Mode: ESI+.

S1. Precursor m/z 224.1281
58.0653 (23) C3H8N+
60.0810 (22) C3H10N+
79.0542 (19) C6H7+
93.0699 (46) C7H9+
114.9485 (5)
121.0647 (49) C8H9O+
137.9647 (14)
155.9749 (60)
156.9831 (43)
159.9460 (15)
165.0546 (93) C9H9O3+ (loss of C3H9N)
174.9930 (5)
177.9573 (39)
182.9620 (7)
200.9723 (29)
224.1282 (100) precursor
Call: Ion formula C12H18NO3+; adduct and structure open. RT = 0.3 min Collision energy 30.

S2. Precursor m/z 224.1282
58.0652 (21) C3H8N+
60.0809 (12) C3H10N+
79.0542 (10) C6H7+
93.0698 (41) C7H9+
114.9483 (6)
121.0647 (45) C8H9O+
123.0415 (5)
137.9647 (10)
155.9746 (46)
156.9827 (25)
159.9464 (17)
165.0546 (99) C9H9O3+ (loss of C3H9N)
166.0589 (10)
177.9566 (31)
200.9724 (29)
224.1282 (100) precursor
Call: Ion formula C12H18NO3+; adduct and structure open. RT = 0.5 min Collision energy 30.

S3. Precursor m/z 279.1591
57.0698 (11) C4H9+
61.0425 (8)
81.0696 (11) C6H9+
132.9112 (9)
149.0236 (100) C8H5O3+
149.9164 (9)
164.0715 (8)
165.8857 (9)
177.8657 (8)
193.8808 (16)
237.8717 (11)
255.8815 (70)
Call: C16H23O4+; most likely C16H22O4 as [M+H]+. No structure assigned. RT = 0.5 min Collision energy 30.
Chance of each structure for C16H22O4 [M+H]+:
Dibutyl phthalate, CCCCOC(=O)c1ccccc1C(=O)OCCCC (30%)
Diisobutyl phthalate, CC(C)COC(=O)c1ccccc1C(=O)OCC(C)C (11%)
MEHP, CCCCC(CC)COC(=O)c1ccccc1C(=O)O (5%)
Octyl hydrogen phthalate, CCCCCCCCOC(=O)c1ccccc1C(=O)O (4%)
something else (50%)

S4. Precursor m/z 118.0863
42.0339 (1) C2H4N+ (loss of C3H8O2)
43.0179 (2) C2H3O+ (loss of C3H9NO)
59.0729 (5)
60.0446 (1) C2H6NO+ (loss of C3H6O)
72.0808 (16) C4H10N+ (loss of CH2O2)
76.9331 (11)
94.9436 (4)
113.9638 (3)
118.0863 (100) precursor
Call: Ion formula C5H12NO2+; adduct and structure open. RT = 0.1 min Collision energy 30.

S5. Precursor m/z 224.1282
58.0651 (27) C3H8N+
60.0808 (17) C3H10N+
79.0544 (15) C6H7+
93.0699 (50) C7H9+
114.9481 (4)
121.0650 (47) C8H9O+
137.9646 (12)
138.9721 (5)
141.9363 (4)
155.9747 (39)
156.9828 (24)
159.9464 (10)
165.0548 (82) C9H9O3+ (loss of C3H9N)
166.0583 (8)
177.9560 (29)
181.0259 (4)
182.9623 (5)
200.9716 (20)
224.1281 (100) precursor
Call: Ion formula C12H18NO3+; adduct and structure open. RT = 0.5 min Collision energy 30.

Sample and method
MS platform: Thermo Orbitrap Exploris 120
Strain: isolate ER1
Group: thermophile
Material: sterilized milk culture
Method: positive ion mode
Treatment: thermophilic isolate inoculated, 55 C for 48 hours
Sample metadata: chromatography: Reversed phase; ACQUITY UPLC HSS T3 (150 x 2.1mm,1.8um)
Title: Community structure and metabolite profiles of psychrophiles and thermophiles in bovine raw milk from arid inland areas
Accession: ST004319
